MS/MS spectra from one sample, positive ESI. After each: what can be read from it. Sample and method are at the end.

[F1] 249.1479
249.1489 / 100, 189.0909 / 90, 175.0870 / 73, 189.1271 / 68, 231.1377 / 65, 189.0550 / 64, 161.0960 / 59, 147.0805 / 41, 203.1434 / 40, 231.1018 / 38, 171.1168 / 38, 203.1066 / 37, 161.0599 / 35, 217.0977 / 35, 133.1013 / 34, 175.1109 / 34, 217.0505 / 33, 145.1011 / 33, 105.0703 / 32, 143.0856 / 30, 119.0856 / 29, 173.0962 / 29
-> The ion is C15H21O3+. Observed at 246 s.
Structure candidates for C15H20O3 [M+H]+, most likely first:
- parthenolide, C=C1C(=O)OC2C1CCC(C)=CCCC1(C)OC21, p=24%
- Terrecyclic Acid, C=C1C(=O)CC2C3CCC(C(=O)O)C12CC3(C)C, p=4%
- not listed, p=72%

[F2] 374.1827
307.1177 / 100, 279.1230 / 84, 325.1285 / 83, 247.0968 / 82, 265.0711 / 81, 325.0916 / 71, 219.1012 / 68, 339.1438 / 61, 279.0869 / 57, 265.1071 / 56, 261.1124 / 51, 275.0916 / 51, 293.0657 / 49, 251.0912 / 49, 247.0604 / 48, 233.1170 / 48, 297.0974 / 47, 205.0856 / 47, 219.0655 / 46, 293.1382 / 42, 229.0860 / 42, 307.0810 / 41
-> Likely formula C17H24O8 ([M+NH4]+, ion C17H28NO8+). Observed at 242 s.

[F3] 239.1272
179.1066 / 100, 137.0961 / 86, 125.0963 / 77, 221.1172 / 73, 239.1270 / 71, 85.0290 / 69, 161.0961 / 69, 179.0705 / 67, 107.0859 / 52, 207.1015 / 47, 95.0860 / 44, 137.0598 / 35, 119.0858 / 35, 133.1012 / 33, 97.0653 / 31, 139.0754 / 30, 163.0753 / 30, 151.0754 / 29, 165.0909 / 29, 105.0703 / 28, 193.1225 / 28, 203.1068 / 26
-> The ion is C13H19O4+. Observed at 247 s.

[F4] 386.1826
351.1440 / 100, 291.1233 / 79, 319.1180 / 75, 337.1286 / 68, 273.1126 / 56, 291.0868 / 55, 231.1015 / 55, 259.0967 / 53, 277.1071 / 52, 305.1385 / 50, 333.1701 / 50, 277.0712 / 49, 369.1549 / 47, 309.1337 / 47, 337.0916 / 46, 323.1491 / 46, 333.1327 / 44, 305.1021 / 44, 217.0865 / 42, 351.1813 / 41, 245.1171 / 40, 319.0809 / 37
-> Likely formula C18H24O8 ([M+NH4]+, ion C18H28NO8+). Observed at 237 s.

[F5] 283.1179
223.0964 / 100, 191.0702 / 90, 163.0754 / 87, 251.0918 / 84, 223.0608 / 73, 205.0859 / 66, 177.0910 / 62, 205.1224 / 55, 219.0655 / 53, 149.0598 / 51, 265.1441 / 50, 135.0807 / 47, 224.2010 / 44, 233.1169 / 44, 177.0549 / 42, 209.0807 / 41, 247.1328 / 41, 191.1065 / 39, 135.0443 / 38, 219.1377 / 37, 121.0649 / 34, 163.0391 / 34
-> The ion is C14H19O6+. Observed at 235 s.

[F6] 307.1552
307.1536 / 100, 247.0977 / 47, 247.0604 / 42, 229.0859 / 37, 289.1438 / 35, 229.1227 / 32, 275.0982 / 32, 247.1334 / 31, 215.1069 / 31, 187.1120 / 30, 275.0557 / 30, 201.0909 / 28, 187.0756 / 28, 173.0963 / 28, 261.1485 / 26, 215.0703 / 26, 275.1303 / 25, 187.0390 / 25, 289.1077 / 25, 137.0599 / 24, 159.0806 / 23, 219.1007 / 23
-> The ion is C17H23O5+. Observed at 243 s.

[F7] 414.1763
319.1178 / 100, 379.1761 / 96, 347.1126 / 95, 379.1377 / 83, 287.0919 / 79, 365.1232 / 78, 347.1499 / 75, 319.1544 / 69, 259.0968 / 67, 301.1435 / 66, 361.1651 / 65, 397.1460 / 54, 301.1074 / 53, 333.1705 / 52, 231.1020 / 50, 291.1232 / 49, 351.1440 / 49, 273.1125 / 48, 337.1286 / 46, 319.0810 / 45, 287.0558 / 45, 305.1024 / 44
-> Likely formula C19H24O9 ([M+NH4]+, ion C19H28NO9+). Observed at 240 s.

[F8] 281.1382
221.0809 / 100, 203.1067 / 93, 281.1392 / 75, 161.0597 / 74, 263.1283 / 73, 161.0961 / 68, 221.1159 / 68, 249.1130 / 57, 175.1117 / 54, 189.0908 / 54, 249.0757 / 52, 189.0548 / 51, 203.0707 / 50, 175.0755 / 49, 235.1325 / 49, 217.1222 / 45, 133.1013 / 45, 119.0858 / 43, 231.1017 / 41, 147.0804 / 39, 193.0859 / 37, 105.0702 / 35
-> The ion is C15H21O5+. Observed at 236 s.

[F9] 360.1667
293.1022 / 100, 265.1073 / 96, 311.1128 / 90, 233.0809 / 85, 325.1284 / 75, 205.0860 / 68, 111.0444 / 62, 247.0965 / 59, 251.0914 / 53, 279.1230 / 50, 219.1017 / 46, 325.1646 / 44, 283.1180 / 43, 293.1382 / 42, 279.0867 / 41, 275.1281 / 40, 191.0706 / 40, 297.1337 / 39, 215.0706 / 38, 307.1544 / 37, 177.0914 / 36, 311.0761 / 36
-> Likely formula C16H22O8 ([M+NH4]+, ion C16H26NO8+). Observed at 234 s.

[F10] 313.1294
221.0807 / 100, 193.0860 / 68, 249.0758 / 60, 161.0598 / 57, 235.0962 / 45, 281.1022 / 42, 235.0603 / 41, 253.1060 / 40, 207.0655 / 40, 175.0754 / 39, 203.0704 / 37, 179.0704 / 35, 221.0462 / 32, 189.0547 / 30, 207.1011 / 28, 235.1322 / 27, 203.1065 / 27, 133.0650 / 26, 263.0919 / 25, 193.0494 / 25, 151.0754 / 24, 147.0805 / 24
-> Likely formula C15H20O7 ([M+H]+, ion C15H21O7+). Observed at 243 s.

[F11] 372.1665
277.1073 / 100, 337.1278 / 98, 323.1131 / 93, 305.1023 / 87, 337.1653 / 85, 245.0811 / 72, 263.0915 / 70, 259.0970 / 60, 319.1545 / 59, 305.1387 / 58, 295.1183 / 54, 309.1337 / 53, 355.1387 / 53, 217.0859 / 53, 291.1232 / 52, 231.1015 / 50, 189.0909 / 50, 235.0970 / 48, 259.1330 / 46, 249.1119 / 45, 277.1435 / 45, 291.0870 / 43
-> Likely formula C17H22O8 ([M+NH4]+, ion C17H26NO8+). Observed at 236 s.

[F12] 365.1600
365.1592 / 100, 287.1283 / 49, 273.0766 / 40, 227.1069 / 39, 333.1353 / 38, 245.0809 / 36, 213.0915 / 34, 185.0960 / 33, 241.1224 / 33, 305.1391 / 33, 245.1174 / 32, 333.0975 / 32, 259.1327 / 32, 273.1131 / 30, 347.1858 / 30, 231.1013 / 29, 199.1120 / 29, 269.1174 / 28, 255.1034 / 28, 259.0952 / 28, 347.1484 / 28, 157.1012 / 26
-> Likely formula C19H24O7 ([M+H]+, ion C19H25O7+). Observed at 249 s.

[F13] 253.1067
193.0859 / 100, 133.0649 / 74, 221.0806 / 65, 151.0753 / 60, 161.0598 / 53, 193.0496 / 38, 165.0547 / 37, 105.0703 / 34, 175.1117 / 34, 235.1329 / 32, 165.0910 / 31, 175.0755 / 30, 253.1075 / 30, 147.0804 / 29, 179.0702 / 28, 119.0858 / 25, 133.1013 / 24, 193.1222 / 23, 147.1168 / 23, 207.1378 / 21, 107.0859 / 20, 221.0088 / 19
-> The ion is C13H17O5+. Observed at 239 s.

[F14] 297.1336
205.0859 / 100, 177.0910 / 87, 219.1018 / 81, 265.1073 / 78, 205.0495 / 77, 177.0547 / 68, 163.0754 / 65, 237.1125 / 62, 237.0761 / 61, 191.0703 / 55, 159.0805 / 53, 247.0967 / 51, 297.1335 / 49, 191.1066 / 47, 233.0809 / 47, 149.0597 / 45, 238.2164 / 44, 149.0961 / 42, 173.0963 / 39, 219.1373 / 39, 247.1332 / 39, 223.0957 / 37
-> The ion is C15H21O6+. Observed at 244 s.

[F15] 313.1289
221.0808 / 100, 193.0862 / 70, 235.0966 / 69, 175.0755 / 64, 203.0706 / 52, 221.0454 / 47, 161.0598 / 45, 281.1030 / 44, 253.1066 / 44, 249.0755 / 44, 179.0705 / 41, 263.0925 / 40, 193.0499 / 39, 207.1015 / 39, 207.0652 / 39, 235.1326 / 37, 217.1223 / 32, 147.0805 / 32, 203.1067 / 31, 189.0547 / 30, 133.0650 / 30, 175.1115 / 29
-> Likely formula C15H20O7 ([M+H]+, ion C15H21O7+). Observed at 236 s.

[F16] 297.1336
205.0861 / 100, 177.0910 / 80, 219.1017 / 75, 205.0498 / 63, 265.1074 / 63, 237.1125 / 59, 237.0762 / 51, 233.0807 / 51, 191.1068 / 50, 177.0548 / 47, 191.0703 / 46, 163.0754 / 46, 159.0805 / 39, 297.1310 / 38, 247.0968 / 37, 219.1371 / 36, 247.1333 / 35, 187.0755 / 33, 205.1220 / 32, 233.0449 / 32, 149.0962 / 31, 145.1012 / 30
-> The ion is C15H21O6+. Observed at 250 s.

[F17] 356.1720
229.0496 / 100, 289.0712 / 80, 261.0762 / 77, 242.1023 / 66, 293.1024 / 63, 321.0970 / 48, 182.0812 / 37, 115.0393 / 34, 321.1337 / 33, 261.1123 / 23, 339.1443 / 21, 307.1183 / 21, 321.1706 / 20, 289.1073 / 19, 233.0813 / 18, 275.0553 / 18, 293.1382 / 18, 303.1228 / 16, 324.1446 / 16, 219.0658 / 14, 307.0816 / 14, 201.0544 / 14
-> No annotation. Observed at 233 s.

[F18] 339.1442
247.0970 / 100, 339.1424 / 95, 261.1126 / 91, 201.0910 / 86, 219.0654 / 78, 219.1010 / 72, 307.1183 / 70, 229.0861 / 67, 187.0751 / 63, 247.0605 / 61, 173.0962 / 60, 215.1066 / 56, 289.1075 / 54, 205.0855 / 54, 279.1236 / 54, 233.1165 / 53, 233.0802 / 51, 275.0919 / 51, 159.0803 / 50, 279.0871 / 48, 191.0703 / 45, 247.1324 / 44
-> No confident match or formula. Observed at 248 s.

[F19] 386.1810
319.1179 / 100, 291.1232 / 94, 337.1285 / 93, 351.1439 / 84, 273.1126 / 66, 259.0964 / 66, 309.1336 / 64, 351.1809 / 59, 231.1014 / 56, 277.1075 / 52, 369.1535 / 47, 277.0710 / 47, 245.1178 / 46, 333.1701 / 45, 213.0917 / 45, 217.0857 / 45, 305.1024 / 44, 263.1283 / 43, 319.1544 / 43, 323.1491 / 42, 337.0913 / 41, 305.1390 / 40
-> Likely formula C18H24O8 ([M+NH4]+, ion C18H28NO8+). Observed at 246 s.

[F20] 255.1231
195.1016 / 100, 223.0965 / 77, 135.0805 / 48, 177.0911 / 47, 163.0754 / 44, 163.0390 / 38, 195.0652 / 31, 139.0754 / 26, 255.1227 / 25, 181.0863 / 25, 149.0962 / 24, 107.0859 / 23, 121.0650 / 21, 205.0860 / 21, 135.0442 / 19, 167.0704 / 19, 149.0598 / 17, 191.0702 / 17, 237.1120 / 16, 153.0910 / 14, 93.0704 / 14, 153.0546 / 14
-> The ion is C13H19O5+. Observed at 238 s.

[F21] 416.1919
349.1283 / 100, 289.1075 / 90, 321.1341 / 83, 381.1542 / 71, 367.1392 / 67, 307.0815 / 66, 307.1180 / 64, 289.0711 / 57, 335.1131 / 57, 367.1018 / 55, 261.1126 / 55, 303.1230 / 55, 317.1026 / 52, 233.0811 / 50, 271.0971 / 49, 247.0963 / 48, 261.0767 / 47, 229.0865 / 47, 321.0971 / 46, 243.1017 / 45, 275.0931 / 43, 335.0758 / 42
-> Likely formula C19H26O9 ([M+NH4]+, ion C19H30NO9+). Observed at 246 s.

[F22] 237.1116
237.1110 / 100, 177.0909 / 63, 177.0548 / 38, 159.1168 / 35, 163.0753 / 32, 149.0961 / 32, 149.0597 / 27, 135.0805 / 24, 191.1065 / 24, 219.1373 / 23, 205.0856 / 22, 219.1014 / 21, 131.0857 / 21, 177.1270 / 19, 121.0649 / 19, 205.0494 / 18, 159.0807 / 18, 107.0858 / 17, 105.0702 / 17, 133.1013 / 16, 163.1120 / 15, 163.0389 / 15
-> No confident match or formula. Observed at 238 s.

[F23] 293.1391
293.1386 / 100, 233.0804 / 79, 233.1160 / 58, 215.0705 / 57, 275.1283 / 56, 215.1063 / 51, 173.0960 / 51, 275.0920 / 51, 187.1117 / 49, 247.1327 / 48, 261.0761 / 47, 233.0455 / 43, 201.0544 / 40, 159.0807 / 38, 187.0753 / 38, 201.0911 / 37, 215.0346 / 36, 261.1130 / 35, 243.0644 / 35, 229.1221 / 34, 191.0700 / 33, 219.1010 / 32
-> The ion is C16H21O5+. Observed at 234 s.
Structure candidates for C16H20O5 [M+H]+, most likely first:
- COC(=O)CC1C(C)=CCC2C(=O)C=C(OC)C(=O)C21C, p=7%
- COC(=O)C1(C)C2(C)CC(=O)C1(O)CC1=C2C(=O)CC1C, p=7%
- not listed, p=86%

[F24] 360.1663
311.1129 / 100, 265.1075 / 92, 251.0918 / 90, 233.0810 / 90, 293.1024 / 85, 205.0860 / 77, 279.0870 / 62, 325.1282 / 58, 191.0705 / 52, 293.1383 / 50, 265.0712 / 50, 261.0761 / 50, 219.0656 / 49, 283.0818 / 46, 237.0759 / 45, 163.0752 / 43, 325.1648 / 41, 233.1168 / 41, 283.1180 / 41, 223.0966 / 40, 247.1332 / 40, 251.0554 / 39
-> Likely formula C16H22O8 ([M+NH4]+, ion C16H26NO8+). Observed at 244 s.

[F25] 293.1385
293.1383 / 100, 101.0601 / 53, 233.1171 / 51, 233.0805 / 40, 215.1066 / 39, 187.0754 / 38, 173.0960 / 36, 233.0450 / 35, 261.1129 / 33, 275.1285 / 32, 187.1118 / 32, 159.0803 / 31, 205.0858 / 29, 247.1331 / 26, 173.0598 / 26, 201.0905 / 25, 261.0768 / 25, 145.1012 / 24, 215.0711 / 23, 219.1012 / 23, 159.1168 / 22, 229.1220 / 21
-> The ion is C16H21O5+. Observed at 240 s.

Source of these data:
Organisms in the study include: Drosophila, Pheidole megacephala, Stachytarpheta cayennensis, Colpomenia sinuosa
MS platform: Q Exactive
Run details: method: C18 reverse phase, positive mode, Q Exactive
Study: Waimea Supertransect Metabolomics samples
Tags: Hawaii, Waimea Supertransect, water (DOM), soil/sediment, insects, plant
